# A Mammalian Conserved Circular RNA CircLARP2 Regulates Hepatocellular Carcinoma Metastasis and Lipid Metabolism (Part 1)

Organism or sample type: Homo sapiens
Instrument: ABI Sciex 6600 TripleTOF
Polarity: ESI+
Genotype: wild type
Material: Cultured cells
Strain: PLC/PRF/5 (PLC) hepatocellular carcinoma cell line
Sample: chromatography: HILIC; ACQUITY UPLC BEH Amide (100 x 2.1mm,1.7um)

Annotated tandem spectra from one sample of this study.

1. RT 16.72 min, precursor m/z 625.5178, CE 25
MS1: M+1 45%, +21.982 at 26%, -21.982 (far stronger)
79.0546 9 C6H7+
81.0703 26 C6H9+
83.0859 14 C6H11+
91.0545 13 C7H7+
93.0701 15 C7H9+
95.0858 28 C7H11+
97.1014 11 C7H13+
105.0699 10 C8H9+
107.0857 12 C8H11+
109.1012 15 C8H13+
119.0855 13 C9H11+
121.1011 16 C9H13+
123.1168 7 C9H15+
133.1009 10 C10H13+
135.1166 11 C10H15+
203.1788 8 C15H23+
339.2888 45 C21H39O3+
625.5175 100 C41H69O4+ (precursor)
Call: Composition C41H69O4+; not identified further. Likely class: Glycerolipids. (p = 0.98)

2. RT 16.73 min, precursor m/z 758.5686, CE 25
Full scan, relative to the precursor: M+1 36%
184.0729 100 C5H15NO4P+
369.3503 3
758.5659 5 C42H81NO8P+ (precursor)
Call: [M+H]+ of PC 34:2, C42H80NO8P (rule-based lipid annotation). Sum composition; the individual chains are not resolved.

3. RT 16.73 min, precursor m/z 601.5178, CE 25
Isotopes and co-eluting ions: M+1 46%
79.0546 4 C6H7+
81.0703 20 C6H9+
83.0859 11 C6H11+
93.0701 5 C7H9+
95.0858 24 C7H11+
97.1014 9 C7H13+
107.0857 5 C8H11+
109.1013 13 C8H13+
111.1169 4 C8H15+
121.1012 9 C9H13+
123.1168 8 C9H15+
135.1166 8 C10H15+
137.1324 3 C10H17+
149.1324 5 C11H17+
163.1477 3 C12H19+
263.2362 6 C18H31O+
265.2524 8 C18H33O+
601.5178 100 C39H69O4+ (precursor)
Call: Composition C39H69O4+; not identified further. Likely class: Glycerolipids. (p = 1.00)

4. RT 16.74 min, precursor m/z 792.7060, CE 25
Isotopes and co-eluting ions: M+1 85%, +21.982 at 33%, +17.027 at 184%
81.0703 13 C6H9+
83.0859 9 C6H11+
95.0858 18 C7H11+
97.1014 9 C7H13+
109.1014 15 C8H13+
123.1168 9 C9H15+
184.0729 85
264.2676 16
313.2732 10 C19H37O3+
493.4265 15 C31H57O4+
495.4393 12
519.4399 50 C33H59O4+
521.4556 41 C33H61O4+
523.4709 100 C33H63O4+
547.4705 43
549.4861 15
551.5018 17
575.5037 10 C37H67O4+
Call: Level 3: TG 46:2 | C49H90O6 | [M+NH4]+.

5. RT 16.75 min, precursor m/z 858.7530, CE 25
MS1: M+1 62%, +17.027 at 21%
81.0703 21 C6H9+
83.0858 11 C6H11+
95.0858 22 C7H11+
97.1014 11 C7H13+
109.1013 19 C8H13+
121.1011 14 C9H13+
123.1168 12 C9H15+
135.1167 14 C10H15+
149.1323 8 C11H17+
184.0730 24
237.2211 8 C16H29O+
547.4709 8 C35H63O4+
559.4711 31 C36H63O4+
561.4865 87 C36H65O4+
573.4865 79 C37H65O4+
575.5026 13 C37H67O4+
587.5021 100 C38H67O4+
601.5181 9 C39H69O4+
Call: triacylglycerol; TG 51:4; C54H96O6; [M+NH4]+.

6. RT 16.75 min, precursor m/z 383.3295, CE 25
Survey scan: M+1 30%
81.0703 4 C6H9+
83.0859 1 C6H11+
85.1013 1 C6H13+
95.0857 2 C7H11+
97.1012 1 C7H13+
107.0494 1 C7H7O+
109.1013 1 C8H13+
111.1168 1 C8H15+
123.1165 1 C9H15+
137.1320 1 C10H17+
157.1009 1 C12H13+
163.1476 1 C12H19+
175.1113 1 C12H15O+
247.2432 1 C18H31+ loss of C9H12O
327.0783 1
365.3195 1 C27H41+ loss of H2O
383.3297 100 C27H43O+ (precursor)
Call: Composition C27H43O+; not identified further. Likely class: Steroids and steroid derivatives. (p = 1.00).
Possible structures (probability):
  3,5-cholestadien-7-one, CC(C)CCCC(C)C1CCC2C3C(=O)C=C4C=CCCC4(C)C3CCC12C as [M+H]+ (0.15)
  Cholest-4,6-Dien-3-One, CC(C)CCCC(C)C1CCC2C3C=CC4=CC(=O)CCC4(C)C3CCC12C as [M+H]+ (0.15)
  CC(C)CCCC(C)C1CCC2C3C(C=O)=C4C=CCCC4(C)C3CCC12C as [M+H]+ (0.04)
  7-Oxocholesterol, CC(C)CCCC(C)C1CCC2C3C(=O)C=C4CC(O)CCC4(C)C3CCC12C as [M+H-H2O]+ (0.04)
  not listed (0.62)

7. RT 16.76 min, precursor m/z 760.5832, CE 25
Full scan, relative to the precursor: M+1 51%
184.0728 100 C5H15NO4P+
760.5844 6 C42H83NO8P+ (precursor)
Call: Likely formula C42H82NO8P ([M+H]+, ion C42H83NO8P+). Likely class: Glycerophospholipids. (p = 0.94)

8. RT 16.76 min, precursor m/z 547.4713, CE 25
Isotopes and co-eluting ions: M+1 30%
81.0703 19 C6H9+
83.0859 15 C6H11+
85.1014 3 C6H13+
93.0701 5 C7H9+
95.0858 20 C7H11+
97.1014 11 C7H13+
107.0857 5 C8H11+
109.1012 11 C8H13+
111.1169 6 C8H15+
121.1012 15 C9H13+
123.1168 8 C9H15+
135.1166 15 C10H15+
137.1323 6 C10H17+
149.1323 6 C11H17+
219.2105 6 C16H27+
237.2206 12 C16H29O+
311.2574 3 C19H35O3+
547.4707 100 C35H63O4+ (precursor)
Call: Composition C35H63O4+; not identified further. Likely class: Glycerolipids. (p = 0.99)

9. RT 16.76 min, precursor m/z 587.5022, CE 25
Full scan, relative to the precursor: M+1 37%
79.0547 4 C6H7+
81.0703 23 C6H9+
83.0859 12 C6H11+
93.0703 7 C7H9+
95.0858 27 C7H11+
97.1015 10 C7H13+
107.0856 6 C8H11+
109.1013 15 C8H13+
111.1169 5 C8H15+
121.1012 13 C9H13+
123.1168 9 C9H15+
135.1165 10 C10H15+
137.1320 5 C10H17+
149.1322 6 C11H17+
163.1476 4 C12H19+
251.2365 7 C17H31O+
263.2363 5 C18H31O+
587.5022 100 C38H67O4+ (precursor)
Call: Composition C38H67O4+; not identified further. Likely class: Glycerolipids. (p = 0.99)

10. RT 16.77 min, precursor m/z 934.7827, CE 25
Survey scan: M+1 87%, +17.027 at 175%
81.0703 78 C6H9+
83.0857 28 C6H11+
91.0545 31 C7H7+
93.0703 46 C7H9+
95.0858 72 C7H11+
97.1015 35 C7H13+
105.0700 27 C8H9+
107.0855 33 C8H11+
109.1013 56 C8H13+
121.1011 58 C9H13+
131.0853 37 C10H11+
133.1009 26 C10H13+
135.1166 34 C10H15+
561.4873 100 C36H65O4+
587.5047 31 C38H67O4+
601.5152 36
649.5167 34
663.5308 28
Call: [M+NH4]+ of TG 57:8, C60H100O6 (rule-based lipid annotation).

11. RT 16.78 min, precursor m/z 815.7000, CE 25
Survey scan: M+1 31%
86.0967 3
184.0729 100 C5H15NO4P+
185.0764 3
Call: [M+H]+ of SM 42:1;O2, C47H95N2O6P. (p = 0.92)

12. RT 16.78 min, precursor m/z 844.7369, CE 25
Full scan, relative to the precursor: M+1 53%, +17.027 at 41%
81.0703 17 C6H9+
83.0858 12 C6H11+
95.0858 26 C7H11+
97.1016 13 C7H13+
109.1013 17 C8H13+
121.1014 19 C9H13+
135.1167 17 C10H15+
311.2573 17 C19H35O3+
313.2732 13 C19H37O3+
521.4557 25 C33H61O4+
523.4710 20 C33H63O4+
545.4562 42 C35H61O4+
547.4687 16
549.4876 48 C35H65O4+
571.4709 20 C37H63O4+
573.4872 42 C37H65O4+
575.5023 100 C37H67O4+
599.5029 12 C39H67O4+
Call: triacylglycerol; TG 50:4; C53H94O6; [M+NH4]+.

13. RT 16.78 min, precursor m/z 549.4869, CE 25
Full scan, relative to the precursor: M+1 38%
81.0703 15 C6H9+
83.0859 13 C6H11+
85.1016 8 C6H13+
93.0701 2 C7H9+
95.0858 22 C7H11+
97.1014 10 C7H13+
109.1013 14 C8H13+
111.1169 5 C8H15+
121.1012 8 C9H13+
123.1168 8 C9H15+
135.1167 7 C10H15+
137.1323 5 C10H17+
149.1322 3 C11H17+
211.2054 5 C14H27O+
237.2209 6 C16H29O+
239.2366 5 C16H31O+
265.2507 3
549.4865 100 C35H65O4+ (precursor)
Call: Composition C35H65O4+; not identified further. Likely class: Glycerolipids. (p = 1.00)

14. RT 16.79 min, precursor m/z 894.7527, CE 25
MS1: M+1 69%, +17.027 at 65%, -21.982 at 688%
81.0703 18 C6H9+
83.0859 11 C6H11+
85.1015 7 C6H13+
93.0701 8 C7H9+
95.0857 23 C7H11+
97.1016 9 C7H13+
109.1013 14 C8H13+
119.0857 8 C9H11+
121.1011 16 C9H13+
123.1170 10 C9H15+
131.0854 7 C10H11+
135.1166 11 C10H15+
137.1327 7 C10H17+
239.2380 8 C16H31O+
313.2724 19
549.4872 100 C35H65O4+
621.4836 18
623.5024 26 C41H67O4+
Call: Likely formula C57H96O6 ([M+NH4]+, ion C57H100NO6+). Likely class: Glycerolipids. (p = 0.98)

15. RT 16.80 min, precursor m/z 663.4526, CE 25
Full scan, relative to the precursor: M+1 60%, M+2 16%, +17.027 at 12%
439.2025 19 C26H32O4P+
495.2649 100 C30H40O4P+ loss of C12H24
551.3273 73 C34H48O4P+ loss of C8H16
607.3900 45 C38H56O4P+ loss of C4H8
663.4499 13 C42H64O4P+ (precursor)
Call: Level 2: Tris(2,4-di-tert-butylphenyl)phosphate | C42H63O4P | [M+H]+ | CC(C)(C)c1ccc(OP(=O)(Oc2ccc(C(C)(C)C)cc2C(C)(C)C)Oc2ccc(C(C)(C)C)cc2C(C)(C)C)c(C(C)(C)C)c1

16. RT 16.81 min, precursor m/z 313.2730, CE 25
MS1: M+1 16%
81.0703 7 C6H9+
83.0860 6 C6H11+
85.1016 9 C6H13+
95.0858 11 C7H11+
97.1015 5 C7H13+
109.1013 8 C8H13+
111.1171 3 C8H15+
121.1011 2 C9H13+ loss of C10H24O3
123.1168 4 C9H15+ loss of C10H22O3
137.1325 2 C10H17+ loss of C9H20O3
217.1946 3 C16H25+ loss of C3H12O3
225.2209 2 C15H29O+ loss of C4H8O2
235.2047 3
239.2363 4 C16H31O+ loss of C3H6O2
253.2158 2 C16H29O2+ loss of C3H8O
257.2472 5 C16H33O2+ loss of C3H4O
271.2261 12 C16H31O3+ loss of C3H6
313.2734 100 C19H37O3+ (precursor)
Call: Composition C19H37O3+; not identified further. May be an in-source fragment. (p = 1.00)

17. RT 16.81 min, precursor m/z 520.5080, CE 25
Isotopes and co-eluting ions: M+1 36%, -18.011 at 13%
81.0702 5 C6H9+
83.0860 4 C6H11+
95.0858 6 C7H11+
97.1016 4
109.1014 4
121.1012 5 C9H13+
135.1166 3
252.2681 10 C17H34N+
256.2623 4
264.2680 100 C18H34N+
280.2628 18 C18H34NO+
282.2782 14
502.4972 62 C34H64NO+ loss of H2O
520.5098 58 C34H66NO2+ (precursor)
Call: ceramide; Cer 18:1;O2/16:0; C34H67NO3; [M+H-H2O]+. Double-bond positions are not determined.

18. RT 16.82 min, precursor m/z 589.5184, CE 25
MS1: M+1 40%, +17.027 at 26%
81.0703 15 C6H9+
83.0859 12 C6H11+
93.0702 4 C7H9+
95.0858 19 C7H11+
97.1014 12 C7H13+
107.0856 4 C8H11+
109.1013 11 C8H13+
111.1169 6 C8H15+
121.1012 10 C9H13+
123.1169 4 C9H15+
135.1167 10 C10H15+
137.1324 3 C10H17+
149.1323 6 C11H17+
151.1479 3 C11H19+
233.2261 3 C17H29+
251.2364 7 C17H31O+
265.2520 7 C18H33O+
589.5176 100 C38H69O4+ (precursor)
Call: Composition C38H69O4+; not identified further. Likely class: Glycerolipids. (p = 0.99)

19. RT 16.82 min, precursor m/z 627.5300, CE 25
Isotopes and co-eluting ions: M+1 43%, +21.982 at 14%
79.0547 7 C6H7+
81.0703 19 C6H9+
83.0860 11 C6H11+
91.0545 5 C7H7+
93.0702 13 C7H9+
95.0858 21 C7H11+
97.1015 8 C7H13+
105.0700 4 C8H9+
107.0856 10 C8H11+
109.1013 12 C8H13+
119.0855 4 C9H11+
121.1012 13 C9H13+
123.1170 5 C9H15+
135.1166 8 C10H15+
163.1480 6 C12H19+
265.2518 6
341.3041 9 C21H41O3+
627.5330 100 C41H71O4+ (precursor)
Call: Likely formula C41H72O5 ([M+H-H2O]+, ion C41H71O4+). Likely class: Glycerolipids. (p = 0.96)

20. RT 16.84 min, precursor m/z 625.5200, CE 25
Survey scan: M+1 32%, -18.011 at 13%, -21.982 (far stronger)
79.0546 8 C6H7+
81.0703 18 C6H9+
83.0859 11 C6H11+
91.0545 11 C7H7+
93.0702 11 C7H9+
95.0858 22 C7H11+
97.1014 9 C7H13+
105.0700 9 C8H9+
107.0858 7 C8H11+
109.1013 11 C8H13+
119.0855 10 C9H11+
121.1011 11 C9H13+
123.1167 7 C9H15+
131.0854 7 C10H11+
133.1012 6 C10H13+
135.1165 8 C10H15+
339.2890 29 C21H39O3+
625.5173 100 C41H69O4+ (precursor)
Call: Likely formula C41H70O5 ([M+H-H2O]+, ion C41H69O4+). Likely class: Glycerolipids. (p = 0.96)

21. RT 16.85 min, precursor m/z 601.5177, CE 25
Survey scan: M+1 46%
79.0547 3 C6H7+
81.0703 21 C6H9+
83.0859 9 C6H11+
93.0702 5 C7H9+
95.0858 22 C7H11+
97.1015 9 C7H13+
107.0856 5 C8H11+
109.1013 13 C8H13+
111.1171 4 C8H15+
121.1012 8 C9H13+
123.1168 9 C9H15+
135.1167 8 C10H15+
137.1324 4 C10H17+
149.1325 5 C11H17+
163.1477 4 C12H19+
263.2364 7 C18H31O+
265.2522 8 C18H33O+
601.5178 100 C39H69O4+ (precursor)
Call: Composition C39H69O4+; not identified further. Likely class: Glycerolipids. (p = 1.00)

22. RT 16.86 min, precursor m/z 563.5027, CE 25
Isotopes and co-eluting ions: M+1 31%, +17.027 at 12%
81.0703 14 C6H9+
83.0859 12 C6H11+
85.1015 8 C6H13+
95.0858 20 C7H11+
97.1014 9 C7H13+
109.1013 12 C8H13+
111.1169 5 C8H15+
121.1012 6 C9H13+
123.1168 6 C9H15+
135.1167 6 C10H15+
137.1322 4 C10H17+
149.1321 3 C11H17+
151.1480 2 C11H19+
225.2207 5 C15H29O+
239.2368 2 C16H31O+
251.2365 3 C17H31O+
265.2521 4 C18H33O+
563.5018 100 C36H67O4+ (precursor)
Call: Composition C36H67O4+; not identified further. Likely class: Glycerolipids. (p = 0.99)

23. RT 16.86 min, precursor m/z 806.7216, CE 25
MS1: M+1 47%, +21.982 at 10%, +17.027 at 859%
81.0702 16 C6H9+
83.0859 15 C6H11+
95.0858 22 C7H11+
109.1012 15 C8H13+
121.1012 16 C9H13+
135.1166 13 C10H15+
184.0731 58
313.2720 15
507.4401 32 C32H59O4+
509.4540 18
521.4550 28
533.4553 50 C34H61O4+
535.4713 100 C34H63O4+
547.4713 27 C35H63O4+
549.4850 58
561.4865 30 C36H65O4+
563.5029 35 C36H67O4+
577.5165 24
Call: triacylglycerol; TG 47:2; C50H92O6; [M+NH4]+. Sum composition; the individual chains are not resolved.

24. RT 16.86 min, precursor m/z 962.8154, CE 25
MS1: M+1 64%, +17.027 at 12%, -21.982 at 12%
79.0548 80 C6H7+
81.0704 93 C6H9+
83.0859 58 C6H11+
93.0705 59 C7H9+
95.0860 100 C7H11+
109.1017 59 C8H13+
111.1171 63 C8H15+
121.1014 95 C9H13+
133.1015 71 C10H13+
162.0058 65
311.2932 97
696.5023 70
Call: Likely formula C62H104O6 ([M+NH4]+, ion C62H108NO6+). Likely class: Glycerolipids. (p = 0.98)

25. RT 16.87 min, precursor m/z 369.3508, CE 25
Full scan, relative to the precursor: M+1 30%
81.0703 5 C6H9+
95.0858 7 C7H11+
97.1015 4 C7H13+
109.1013 8 C8H13+
123.1169 4 C9H15+
135.1166 11 C10H15+
147.1165 17 C11H15+
149.1322 7 C11H17+
161.1322 15 C12H17+
163.1476 3 C12H19+
175.1478 7 C13H19+ loss of C14H26
189.1633 5 C14H21+ loss of C13H24
215.1790 6 C16H23+ loss of C11H22
243.2101 6 C18H27+ loss of C9H18
257.2265 4 C19H29+ loss of C8H16
259.2416 5 C19H31+ loss of C8H14
287.2730 4 C21H35+ loss of C6H10
369.3506 100 C27H45+ (precursor)
Call: Composition C27H45+; not identified further. (p = 1.00)

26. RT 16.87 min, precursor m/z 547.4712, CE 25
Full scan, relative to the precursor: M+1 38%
79.0546 2 C6H7+
81.0703 20 C6H9+
83.0859 15 C6H11+
93.0702 5 C7H9+
95.0858 18 C7H11+
97.1014 13 C7H13+
107.0857 5 C8H11+
109.1013 10 C8H13+
111.1169 6 C8H15+
121.1012 17 C9H13+
123.1168 8 C9H15+
135.1167 16 C10H15+
137.1323 6 C10H17+
149.1322 6 C11H17+
163.1479 2 C12H19+
219.2103 6 C16H27+
237.2209 15 C16H29O+
547.4709 100 C35H63O4+ (precursor)
Call: Composition C35H63O4+; not identified further. Likely class: Glycerolipids. (p = 0.99)

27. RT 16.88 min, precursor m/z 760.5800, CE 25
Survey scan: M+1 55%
184.0729 100 C5H15NO4P+
760.5821 5 C42H83NO8P+ (precursor)
Call: Likely formula C42H82NO8P ([M+H]+, ion C42H83NO8P+). Likely class: Glycerophospholipids. (p = 0.94)

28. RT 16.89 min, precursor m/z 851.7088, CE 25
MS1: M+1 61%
81.0704 1 C6H9+
83.0858 1 C6H11+
95.0858 1 C7H11+
97.1013 1 C7H13+
109.1014 1 C8H13+
121.1011 1 C9H13+
123.1164 1 C9H15+
135.1168 1 C10H15+
149.1327 1 C11H17+
237.2205 1
265.2517 1
547.4714 4
569.4529 7 C35H62NaO4+
575.5025 6
597.4842 10 C37H66NaO4+
851.7075 100 C53H96NaO6+ (precursor)
Call: Likely formula C53H96O6 ([M+Na]+, ion C53H96NaO6+). Likely class: Glycerolipids. (p = 0.94)

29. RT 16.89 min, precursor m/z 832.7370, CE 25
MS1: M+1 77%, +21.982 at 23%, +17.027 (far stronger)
81.0702 31 C6H9+
83.0859 21 C6H11+
95.0858 37 C7H11+
109.1013 25 C8H13+
121.1013 27 C9H13+
135.1166 26 C10H15+
184.0731 32
533.4555 59 C34H61O4+
535.4713 61 C34H63O4+
547.4713 50 C35H63O4+
549.4846 24
559.4702 36
561.4868 100 C36H65O4+
563.5022 42 C36H67O4+
573.4875 27 C37H65O4+
575.5023 51 C37H67O4+
587.5030 20 C38H67O4+
589.5182 22 C38H69O4+
Call: Level 3: TG 49:3 | C52H94O6 | [M+NH4]+.
